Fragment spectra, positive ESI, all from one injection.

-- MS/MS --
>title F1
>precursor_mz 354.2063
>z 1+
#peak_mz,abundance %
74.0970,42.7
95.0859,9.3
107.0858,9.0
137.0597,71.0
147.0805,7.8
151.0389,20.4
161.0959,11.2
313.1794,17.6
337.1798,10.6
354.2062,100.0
Best ion formula, uncertain: C22H28NO3+. (p = 0.78). Retention 314 s.
Peaks: 354.2062 = precursor; 337.1798 = C22H25O3+ (NH3 lost); 161.0959 = C11H13O+; 151.0389 = C8H7O3+; 137.0597 = C8H9O2+; 107.0858 = C8H11+; 95.0859 = C7H11+; 74.0970 = C4H12N+

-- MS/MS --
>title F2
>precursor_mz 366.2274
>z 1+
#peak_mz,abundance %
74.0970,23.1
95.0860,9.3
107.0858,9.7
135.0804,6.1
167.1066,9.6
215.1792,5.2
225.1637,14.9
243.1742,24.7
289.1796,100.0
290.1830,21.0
Ion formula C20H32NO5+; adduct and structure open. (p = 1.00). Retention 318 s.
Peaks: 289.1796 = C18H25O3+ (C2H7NO2 lost); 243.1742 = C17H23O+; 225.1637 = C17H21+; 215.1792 = C16H23+; 167.1066 = C10H15O2+; 107.0858 = C8H11+; 95.0860 = C7H11+

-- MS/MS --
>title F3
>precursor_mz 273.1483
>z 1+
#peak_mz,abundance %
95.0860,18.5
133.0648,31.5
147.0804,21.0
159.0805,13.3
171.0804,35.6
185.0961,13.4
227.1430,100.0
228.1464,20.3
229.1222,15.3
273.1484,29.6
Ion formula C17H21O3+; adduct and structure open. (p = 1.00). Retention 318 s.
Peaks: 273.1484 = precursor; 229.1222 = C15H17O2+ (C2H4O lost); 227.1430 = C16H19O+ (CH2O2 lost); 185.0961 = C13H13O+ (C4H8O2 lost); 171.0804 = C12H11O+; 159.0805 = C11H11O+; 133.0648 = C9H9O+; 95.0860 = C7H11+

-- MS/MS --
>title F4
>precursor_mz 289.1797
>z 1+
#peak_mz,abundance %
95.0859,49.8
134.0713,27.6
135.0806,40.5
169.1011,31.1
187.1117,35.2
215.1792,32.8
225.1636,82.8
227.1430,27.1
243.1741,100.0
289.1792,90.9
C18H25O3+; most likely C18H24O3 as [M+H]+. No structure assigned. (p = 0.94). Retention 319 s.
Peaks: 289.1792 = precursor; 243.1741 = C17H23O+ (CH2O2 lost); 227.1430 = C16H19O+ (C2H6O2 lost); 225.1636 = C17H21+ (CH2O2 + H2O lost); 215.1792 = C16H23+ (C2H2O3 lost); 187.1117 = C13H15O+; 169.1011 = C13H13+; 95.0859 = C7H11+

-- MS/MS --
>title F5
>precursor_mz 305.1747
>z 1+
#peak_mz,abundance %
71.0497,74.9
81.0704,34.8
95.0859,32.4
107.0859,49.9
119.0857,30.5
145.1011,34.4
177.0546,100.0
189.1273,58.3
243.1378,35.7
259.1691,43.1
Ion formula C18H25O4+; adduct and structure open. (p = 1.00). Retention 322 s.
Peaks: 259.1691 = C17H23O2+ (CH2O2 lost); 243.1378 = C16H19O2+ (C2H6O2 lost); 189.1273 = C13H17O+; 177.0546 = C10H9O3+; 119.0857 = C9H11+; 107.0859 = C8H11+; 95.0859 = C7H11+; 81.0704 = C6H9+; 71.0497 = C4H7O+

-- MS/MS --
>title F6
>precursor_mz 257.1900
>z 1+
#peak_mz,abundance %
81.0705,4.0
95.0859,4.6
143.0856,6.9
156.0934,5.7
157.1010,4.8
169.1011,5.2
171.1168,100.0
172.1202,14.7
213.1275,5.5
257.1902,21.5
Ion formula C18H25O+; adduct and structure open. (p = 0.99). Retention 322 s.
Peaks: 257.1902 = precursor; 213.1275 = C15H17O+ (C3H8 lost); 171.1168 = C13H15+ (C5H10O lost); 169.1011 = C13H13+ (C5H12O lost); 157.1010 = C12H13+; 143.0856 = C11H11+; 95.0859 = C7H11+

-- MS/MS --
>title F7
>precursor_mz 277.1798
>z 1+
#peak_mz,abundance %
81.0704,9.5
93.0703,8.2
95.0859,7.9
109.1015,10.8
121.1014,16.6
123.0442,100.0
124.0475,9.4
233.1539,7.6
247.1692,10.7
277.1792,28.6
Ion formula C17H25O3+; adduct and structure open. (p = 1.00). Retention 323 s.
Peaks: 277.1792 = precursor; 247.1692 = C16H23O2+ (CH2O lost); 233.1539 = C15H21O2+ (C2H4O lost); 123.0442 = C7H7O2+; 109.1015 = C8H13+; 95.0859 = C7H11+; 93.0703 = C7H9+; 81.0704 = C6H9+

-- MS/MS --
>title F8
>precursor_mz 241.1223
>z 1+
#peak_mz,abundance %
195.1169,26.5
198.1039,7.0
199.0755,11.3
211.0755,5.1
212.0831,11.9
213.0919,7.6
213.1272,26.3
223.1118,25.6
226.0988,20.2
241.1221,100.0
Ion formula C16H17O2+; adduct and structure open. (p = 1.00). Retention 323 s.
Peaks: 241.1221 = precursor; 226.0988 = C15H14O2+•; 223.1118 = C16H15O+ (H2O lost); 213.1272 = C15H17O+ (CO lost); 213.0919 = C14H13O2+ (C2H4 lost); 212.0831 = C14H12O2+•; 211.0755 = C14H11O2+ (C2H6 lost); 199.0755 = C13H11O2+ (C3H6 lost); 198.1039 = C14H14O+•; 195.1169 = C15H15+ (CH2O2 lost)

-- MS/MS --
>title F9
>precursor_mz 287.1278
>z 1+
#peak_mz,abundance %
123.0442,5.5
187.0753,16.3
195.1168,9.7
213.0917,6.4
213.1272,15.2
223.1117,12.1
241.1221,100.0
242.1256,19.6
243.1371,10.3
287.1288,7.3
C17H19O4+; most likely C17H18O4 as [M+H]+. No structure assigned. (p = 0.79). Retention 323 s.
Peaks: 287.1288 = precursor; 241.1221 = C16H17O2+ (CH2O2 lost); 223.1117 = C16H15O+ (CH2O2 + H2O lost); 213.1272 = C15H17O+ (C2H2O3 lost); 213.0917 = C14H13O2+ (C3H6O2 lost); 195.1168 = C15H15+ (C2H4O4 lost); 187.0753 = C12H11O2+; 123.0442 = C7H7O2+

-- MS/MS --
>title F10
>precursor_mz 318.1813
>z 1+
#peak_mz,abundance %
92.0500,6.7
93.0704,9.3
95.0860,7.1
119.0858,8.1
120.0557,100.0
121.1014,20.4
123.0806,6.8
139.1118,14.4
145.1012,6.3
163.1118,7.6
Ion C17H24N3O3+; neutral C17H23N3O3, RDBE 8; structure open. Retention 323 s.
Peaks: 163.1118 = C11H15O+; 139.1118 = C9H15O+; 120.0557 = C6H6N3+; 119.0858 = C9H11+; 95.0860 = C7H11+; 93.0704 = C7H9+; 92.0500 = C6H6N+

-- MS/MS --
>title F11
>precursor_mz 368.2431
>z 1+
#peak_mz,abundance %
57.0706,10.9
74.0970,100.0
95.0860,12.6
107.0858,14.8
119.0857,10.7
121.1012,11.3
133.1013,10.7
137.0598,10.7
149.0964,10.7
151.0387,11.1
Ion formula C20H34NO5+; adduct and structure open. (p = 0.98). Retention 325 s.
Peaks: 151.0387 = C8H7O3+; 137.0598 = C8H9O2+; 119.0857 = C9H11+; 107.0858 = C8H11+; 95.0860 = C7H11+; 57.0706 = C4H9+

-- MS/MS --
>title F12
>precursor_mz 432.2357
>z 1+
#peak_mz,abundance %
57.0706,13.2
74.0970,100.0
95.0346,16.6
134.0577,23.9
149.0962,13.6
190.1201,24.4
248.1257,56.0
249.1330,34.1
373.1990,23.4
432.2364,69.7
Ion formula C22H35NNaO6+; adduct and structure open. This ion alone may not settle the call. (p = 0.94). Retention 325 s.
Peaks: 432.2364 = precursor; 373.1990 = C20H30NaO5+ (C2H5NO lost); 249.1330 = C11H21O6+; 248.1257 = C12H19NNaO3+; 190.1201 = C10H17NNaO+; 134.0577 = C6H9NNaO+; 95.0346 = C2H7O4+; 74.0970 = C4H12N+; 57.0706 = C4H9+

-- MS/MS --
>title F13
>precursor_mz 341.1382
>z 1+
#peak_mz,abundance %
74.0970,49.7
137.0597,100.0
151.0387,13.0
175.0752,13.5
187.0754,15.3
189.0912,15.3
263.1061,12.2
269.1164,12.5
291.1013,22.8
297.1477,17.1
Ion formula C20H21O5+; adduct and structure open. (p = 1.00). Retention 325 s.
Chance of each structure: pinoresinol, COc1cc(C2OCC3C(c4ccc(O)c(OC)c4)OCC23)ccc1O as [M+H-H2O]+, p=0.23; COc1cc(C2OCC3C(c4ccc5c(c4)CO5)OCC23)ccc1O as [M+H]+, p=0.03; other, p=0.74
Peaks: 291.1013 = C19H15O3+ (CH6O2 lost); 189.0912 = C12H13O2+; 187.0754 = C12H11O2+; 175.0752 = C11H11O2+; 151.0387 = C8H7O3+; 137.0597 = C8H9O2+

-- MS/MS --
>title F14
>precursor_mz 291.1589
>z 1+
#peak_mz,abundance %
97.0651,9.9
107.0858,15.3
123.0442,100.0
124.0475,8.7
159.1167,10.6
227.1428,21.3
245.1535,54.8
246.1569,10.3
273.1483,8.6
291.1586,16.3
Ion formula C17H23O4+; adduct and structure open. (p = 0.99). Retention 328 s.
Peaks: 291.1586 = precursor; 273.1483 = C17H21O3+ (H2O lost); 245.1535 = C16H21O2+ (CH2O2 lost); 227.1428 = C16H19O+ (CH2O2 + H2O lost); 123.0442 = C7H7O2+; 107.0858 = C8H11+; 97.0651 = C6H9O+

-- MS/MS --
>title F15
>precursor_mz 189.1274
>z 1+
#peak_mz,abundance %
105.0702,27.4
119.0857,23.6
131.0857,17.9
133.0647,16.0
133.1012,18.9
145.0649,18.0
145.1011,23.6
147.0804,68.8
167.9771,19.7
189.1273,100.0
Ion formula C13H17O+; adduct and structure open. (p = 0.99). Retention 328 s.
Peaks: 189.1273 = precursor; 145.0649 = C10H9O+ (C3H8 lost); 133.0647 = C9H9O+ (C4H8 lost); 119.0857 = C9H11+ (C4H6O lost); 105.0702 = C8H9+ (C5H8O lost)

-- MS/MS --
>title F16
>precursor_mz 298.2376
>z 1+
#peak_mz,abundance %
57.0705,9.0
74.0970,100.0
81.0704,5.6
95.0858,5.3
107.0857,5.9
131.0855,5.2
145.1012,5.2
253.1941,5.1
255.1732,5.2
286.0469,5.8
Ion formula C17H32NO3+; adduct and structure open. (p = 1.00). Retention 328 s.
Peaks: 107.0857 = C8H11+; 95.0858 = C7H11+; 81.0704 = C6H9+; 57.0705 = C4H9+

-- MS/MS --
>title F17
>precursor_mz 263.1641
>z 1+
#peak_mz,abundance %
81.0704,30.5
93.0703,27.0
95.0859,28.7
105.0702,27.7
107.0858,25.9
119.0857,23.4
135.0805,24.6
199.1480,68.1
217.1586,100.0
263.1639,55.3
C16H23O3+; most likely C16H22O3 as [M+H]+. No structure assigned. (p = 0.90). Retention 329 s.
Peaks: 263.1639 = precursor; 217.1586 = C15H21O+ (CH2O2 lost); 199.1480 = C15H19+ (CH2O2 + H2O lost); 119.0857 = C9H11+; 107.0858 = C8H11+; 105.0702 = C8H9+; 95.0859 = C7H11+; 93.0703 = C7H9+; 81.0704 = C6H9+

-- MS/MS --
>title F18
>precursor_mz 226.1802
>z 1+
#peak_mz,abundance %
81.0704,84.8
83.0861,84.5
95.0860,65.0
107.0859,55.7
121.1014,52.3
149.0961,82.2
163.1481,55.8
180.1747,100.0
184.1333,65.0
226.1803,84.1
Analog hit: FA 13:1;O2 | [M+H-H2O]+ | delta -0.9840 | +HN -O. That gives C13H24NO2+. Treat the relationship as a lead only. Retention 330 s.
Peaks: 226.1803 = precursor; 180.1747 = C12H22N+ (CH2O2 lost); 163.1481 = C12H19+ (CH5NO2 lost); 107.0859 = C8H11+; 95.0860 = C7H11+; 83.0861 = C6H11+; 81.0704 = C6H9+

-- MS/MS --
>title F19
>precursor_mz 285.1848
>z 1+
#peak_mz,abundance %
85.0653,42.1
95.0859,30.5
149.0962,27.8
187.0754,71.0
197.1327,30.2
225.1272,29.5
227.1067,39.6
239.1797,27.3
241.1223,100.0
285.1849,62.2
Ion formula C19H25O2+; adduct and structure open. (p = 0.99). Retention 331 s.
Peaks: 285.1849 = precursor; 241.1223 = C16H17O2+ (C3H8 lost); 239.1797 = C18H23+ (CH2O2 lost); 227.1067 = C15H15O2+ (C4H10 lost); 225.1272 = C16H17O+ (C3H8O lost); 197.1327 = C15H17+ (C4H8O2 lost); 187.0754 = C12H11O2+ (C7H14 lost); 95.0859 = C7H11+; 85.0653 = C5H9O+

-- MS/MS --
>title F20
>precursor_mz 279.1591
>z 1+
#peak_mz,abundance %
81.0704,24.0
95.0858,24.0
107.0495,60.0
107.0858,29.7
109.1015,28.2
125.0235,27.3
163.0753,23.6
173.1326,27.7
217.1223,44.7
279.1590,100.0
C16H23O4+; most likely C16H22O4 as [M+H]+. No structure assigned. (p = 0.83). Retention 332 s.
Peaks: 279.1590 = precursor; 217.1223 = C14H17O2+ (C2H6O2 lost); 173.1326 = C13H17+; 163.0753 = C10H11O2+; 125.0235 = C6H5O3+; 109.1015 = C8H13+; 107.0858 = C8H11+; 107.0495 = C7H7O+; 95.0858 = C7H11+; 81.0704 = C6H9+

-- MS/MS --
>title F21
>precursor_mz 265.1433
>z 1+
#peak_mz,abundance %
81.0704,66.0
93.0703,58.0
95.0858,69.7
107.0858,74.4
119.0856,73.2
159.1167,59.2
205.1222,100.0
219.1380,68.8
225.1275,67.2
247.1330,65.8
Ion formula C15H21O4+; adduct and structure open. (p = 1.00). Retention 335 s.
Peaks: 247.1330 = C15H19O3+ (H2O lost); 219.1380 = C14H19O2+ (CH2O2 lost); 205.1222 = C13H17O2+ (C2H4O2 lost); 119.0856 = C9H11+; 107.0858 = C8H11+; 95.0858 = C7H11+; 93.0703 = C7H9+; 81.0704 = C6H9+

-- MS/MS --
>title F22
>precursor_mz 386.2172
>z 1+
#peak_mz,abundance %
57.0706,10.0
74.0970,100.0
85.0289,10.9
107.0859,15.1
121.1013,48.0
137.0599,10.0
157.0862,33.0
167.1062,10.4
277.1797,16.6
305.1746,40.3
Ion formula C19H32NO7+; adduct and structure open. (p = 1.00). Retention 335 s.
Peaks: 305.1746 = C18H25O4+ (CH7NO3 lost); 277.1797 = C17H25O3+; 167.1062 = C10H15O2+; 157.0862 = C8H13O3+; 137.0599 = C8H9O2+; 107.0859 = C8H11+; 85.0289 = C4H5O2+; 57.0706 = C4H9+

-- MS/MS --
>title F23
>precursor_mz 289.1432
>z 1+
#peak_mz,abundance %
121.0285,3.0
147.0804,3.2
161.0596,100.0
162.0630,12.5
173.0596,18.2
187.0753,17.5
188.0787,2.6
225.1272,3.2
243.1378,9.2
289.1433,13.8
Ion formula C17H21O4+; adduct and structure open. (p = 1.00). Retention 336 s.
Peaks: 289.1433 = precursor; 243.1378 = C16H19O2+ (CH2O2 lost); 187.0753 = C12H11O2+; 173.0596 = C11H9O2+; 161.0596 = C10H9O2+

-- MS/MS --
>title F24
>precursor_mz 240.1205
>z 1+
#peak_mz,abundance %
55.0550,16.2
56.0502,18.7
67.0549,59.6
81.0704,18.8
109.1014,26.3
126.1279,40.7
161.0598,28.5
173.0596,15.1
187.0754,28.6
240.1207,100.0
Ion formula C10H19NNaO4+; adduct and structure open. This ion alone may not settle the call. (p = 0.97). Retention 336 s.
Peaks: 240.1207 = precursor; 126.1279 = C8H16N+; 109.1014 = C8H13+; 81.0704 = C6H9+; 67.0549 = C5H7+; 56.0502 = C3H6N+; 55.0550 = C4H7+

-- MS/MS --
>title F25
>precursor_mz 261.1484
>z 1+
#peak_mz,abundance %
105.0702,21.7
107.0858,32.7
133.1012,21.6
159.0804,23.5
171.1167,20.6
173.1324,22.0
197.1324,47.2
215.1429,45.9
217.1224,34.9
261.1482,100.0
Ion formula C16H21O3+; adduct and structure open. (p = 1.00). Retention 337 s.
Peaks: 261.1482 = precursor; 217.1224 = C14H17O2+ (C2H4O lost); 215.1429 = C15H19O+ (CH2O2 lost); 197.1324 = C15H17+ (CH2O2 + H2O lost); 173.1324 = C13H17+ (C3H4O3 lost); 171.1167 = C13H15+ (C3H6O3 lost); 159.0804 = C11H11O+; 107.0858 = C8H11+; 105.0702 = C8H9+

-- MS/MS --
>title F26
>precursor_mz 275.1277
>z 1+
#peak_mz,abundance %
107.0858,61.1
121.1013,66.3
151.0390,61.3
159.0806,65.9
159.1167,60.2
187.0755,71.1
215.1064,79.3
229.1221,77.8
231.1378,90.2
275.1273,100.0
Ion formula C16H19O4+; adduct and structure open. (p = 0.98). Retention 337 s.
Peaks: 275.1273 = precursor; 231.1378 = C15H19O2+ (CO2 lost); 229.1221 = C15H17O2+ (CH2O2 lost); 215.1064 = C14H15O2+ (C2H4O2 lost); 187.0755 = C12H11O2+ (C4H8O2 lost); 159.0806 = C11H11O+; 151.0390 = C8H7O3+; 107.0858 = C8H11+

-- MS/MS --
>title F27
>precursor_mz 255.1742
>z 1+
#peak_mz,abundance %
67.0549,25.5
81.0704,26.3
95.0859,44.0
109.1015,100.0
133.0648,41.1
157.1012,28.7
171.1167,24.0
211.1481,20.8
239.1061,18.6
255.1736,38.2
Ion formula C18H23O+; adduct and structure open. (p = 1.00). Retention 340 s.
Peaks: 255.1736 = precursor; 211.1481 = C16H19+ (C2H4O lost); 171.1167 = C13H15+ (C5H8O lost); 157.1012 = C12H13+ (C6H10O lost); 133.0648 = C9H9O+; 109.1015 = C8H13+; 95.0859 = C7H11+; 81.0704 = C6H9+; 67.0549 = C5H7+

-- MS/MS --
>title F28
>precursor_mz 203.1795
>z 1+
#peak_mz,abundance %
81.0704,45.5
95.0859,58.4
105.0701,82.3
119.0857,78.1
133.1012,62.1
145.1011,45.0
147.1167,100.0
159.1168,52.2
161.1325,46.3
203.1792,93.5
Ion formula C15H23+; adduct and structure open. (p = 1.00). Retention 340 s.
Peaks: 203.1792 = precursor; 161.1325 = C12H17+ (C3H6 lost); 147.1167 = C11H15+ (C4H8 lost); 119.0857 = C9H11+ (C6H12 lost); 105.0701 = C8H9+ (C7H14 lost); 95.0859 = C7H11+; 81.0704 = C6H9+

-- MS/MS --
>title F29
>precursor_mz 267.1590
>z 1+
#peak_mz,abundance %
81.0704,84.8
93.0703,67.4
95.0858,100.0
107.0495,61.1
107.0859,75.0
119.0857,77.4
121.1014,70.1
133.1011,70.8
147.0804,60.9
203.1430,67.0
C15H23O4+; most likely C15H22O4 as [M+H]+. No structure assigned. (p = 0.91). Retention 341 s.
Peaks: 203.1430 = C14H19O+ (CH2O2 + H2O lost); 119.0857 = C9H11+; 107.0859 = C8H11+; 107.0495 = C7H7O+; 95.0858 = C7H11+; 93.0703 = C7H9+; 81.0704 = C6H9+

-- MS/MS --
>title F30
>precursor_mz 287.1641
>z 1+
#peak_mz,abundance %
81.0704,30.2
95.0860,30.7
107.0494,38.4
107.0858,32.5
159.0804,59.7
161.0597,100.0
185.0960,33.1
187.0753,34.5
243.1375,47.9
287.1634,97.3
Ion formula C18H23O3+; adduct and structure open. (p = 0.98). Retention 343 s.
Peaks: 287.1634 = precursor; 187.0753 = C12H11O2+; 185.0960 = C13H13O+; 161.0597 = C10H9O2+; 159.0804 = C11H11O+; 107.0858 = C8H11+; 107.0494 = C7H7O+; 95.0860 = C7H11+; 81.0704 = C6H9+

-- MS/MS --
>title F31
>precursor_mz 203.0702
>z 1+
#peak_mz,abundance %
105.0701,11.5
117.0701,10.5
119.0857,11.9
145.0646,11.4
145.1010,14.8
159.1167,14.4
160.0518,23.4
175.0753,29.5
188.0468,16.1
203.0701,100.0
Ion formula C12H11O3+; adduct and structure open. (p = 0.98). Retention 343 s.
Peaks: 203.0701 = precursor; 188.0468 = C11H8O3+•; 175.0753 = C11H11O2+ (CO lost); 160.0518 = C10H8O2+•; 145.0646 = C10H9O+ (C2H2O2 lost); 119.0857 = C9H11+ (C3O3 lost); 117.0701 = C9H9+ (C3H2O3 lost); 105.0701 = C8H9+ (C4H2O3 lost)

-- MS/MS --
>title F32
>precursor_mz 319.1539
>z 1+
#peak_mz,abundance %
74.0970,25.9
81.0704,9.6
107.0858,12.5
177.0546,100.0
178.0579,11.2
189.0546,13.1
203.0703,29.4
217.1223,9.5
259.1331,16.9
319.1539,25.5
C18H23O5+; most likely C18H22O5 as [M+H]+. No structure assigned. (p = 0.90). Retention 344 s.
Peaks: 319.1539 = precursor; 259.1331 = C16H19O3+ (C2H4O2 lost); 217.1223 = C14H17O2+; 203.0703 = C12H11O3+; 189.0546 = C11H9O3+; 177.0546 = C10H9O3+; 107.0858 = C8H11+; 81.0704 = C6H9+

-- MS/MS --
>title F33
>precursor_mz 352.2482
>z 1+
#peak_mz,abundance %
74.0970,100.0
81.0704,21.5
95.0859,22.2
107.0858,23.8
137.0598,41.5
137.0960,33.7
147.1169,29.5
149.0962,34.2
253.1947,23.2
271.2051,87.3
Ion formula C20H34NO4+; adduct and structure open. (p = 1.00). Retention 344 s.
Peaks: 253.1947 = C19H25+ (CH9NO4 lost); 147.1169 = C11H15+; 137.0960 = C9H13O+; 137.0598 = C8H9O2+; 107.0858 = C8H11+; 95.0859 = C7H11+; 81.0704 = C6H9+

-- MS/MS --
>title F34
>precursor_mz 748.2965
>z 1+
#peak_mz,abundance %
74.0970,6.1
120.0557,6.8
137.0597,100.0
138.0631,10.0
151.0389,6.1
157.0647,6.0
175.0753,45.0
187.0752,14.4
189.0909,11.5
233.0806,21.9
Ion formula C40H46NO13+; adduct and structure open. This ion alone may not settle the call. (p = 0.96). Retention 345 s.
Peaks: 233.0806 = C13H13O4+; 189.0909 = C12H13O2+; 187.0752 = C12H11O2+; 175.0753 = C11H11O2+; 157.0647 = C11H9O+; 151.0389 = C8H7O3+; 137.0597 = C8H9O2+

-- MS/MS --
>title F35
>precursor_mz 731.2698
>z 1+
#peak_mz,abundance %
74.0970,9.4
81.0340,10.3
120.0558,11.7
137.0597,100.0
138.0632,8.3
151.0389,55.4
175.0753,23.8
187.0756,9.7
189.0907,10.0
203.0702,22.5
Ion formula C40H43O13+; adduct and structure open. (p = 1.00). Retention 346 s.
Peaks: 203.0702 = C12H11O3+; 189.0907 = C12H13O2+; 187.0756 = C12H11O2+; 175.0753 = C11H11O2+; 151.0389 = C8H7O3+; 137.0597 = C8H9O2+; 81.0340 = C5H5O+

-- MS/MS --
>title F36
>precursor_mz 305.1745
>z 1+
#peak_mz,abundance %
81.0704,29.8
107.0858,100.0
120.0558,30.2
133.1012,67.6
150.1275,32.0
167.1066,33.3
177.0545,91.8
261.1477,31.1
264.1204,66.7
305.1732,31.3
Ion formula C18H25O4+; adduct and structure open. (p = 1.00). Retention 346 s.
Peaks: 305.1732 = precursor; 177.0545 = C10H9O3+; 167.1066 = C10H15O2+; 107.0858 = C8H11+; 81.0704 = C6H9+

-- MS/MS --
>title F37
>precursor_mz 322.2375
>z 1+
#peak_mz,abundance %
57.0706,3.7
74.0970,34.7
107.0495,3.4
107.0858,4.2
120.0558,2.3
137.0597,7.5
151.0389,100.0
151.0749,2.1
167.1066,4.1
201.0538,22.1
Ion formula C19H32NO3+; adduct and structure open. (p = 1.00). Retention 347 s.
Peaks: 167.1066 = C10H15O2+; 151.0389 = C8H7O3+; 137.0597 = C8H9O2+; 107.0858 = C8H11+

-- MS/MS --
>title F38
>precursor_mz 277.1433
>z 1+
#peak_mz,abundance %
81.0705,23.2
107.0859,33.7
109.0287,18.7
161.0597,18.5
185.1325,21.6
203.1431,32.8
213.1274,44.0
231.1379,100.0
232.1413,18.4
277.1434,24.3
Level 3: related to the [M+H]+ ion of parthenolide, C=C1C(=O)OC2C1CCC(C)=CCCC1(C)OC21, with +CO (+27.9949 Da). Likely C16H20O4, observed as [M+H]+. The scaffold is a hypothesis. Retention 347 s.
Peaks: 277.1434 = precursor; 231.1379 = C15H19O2+ (CH2O2 lost); 213.1274 = C15H17O+ (CH2O2 + H2O lost); 203.1431 = C14H19O+ (C2H2O3 lost); 185.1325 = C14H17+ (C2H4O4 lost); 161.0597 = C10H9O2+; 107.0859 = C8H11+; 81.0705 = C6H9+

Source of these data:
Source given for the study: environmental samples
MS platform: Q Exactive HF
Preparation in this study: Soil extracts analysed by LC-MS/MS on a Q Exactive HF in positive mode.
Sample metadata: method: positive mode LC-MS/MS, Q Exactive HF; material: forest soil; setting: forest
Dataset: Tuebingen Forest Soil Meta-Metabolome
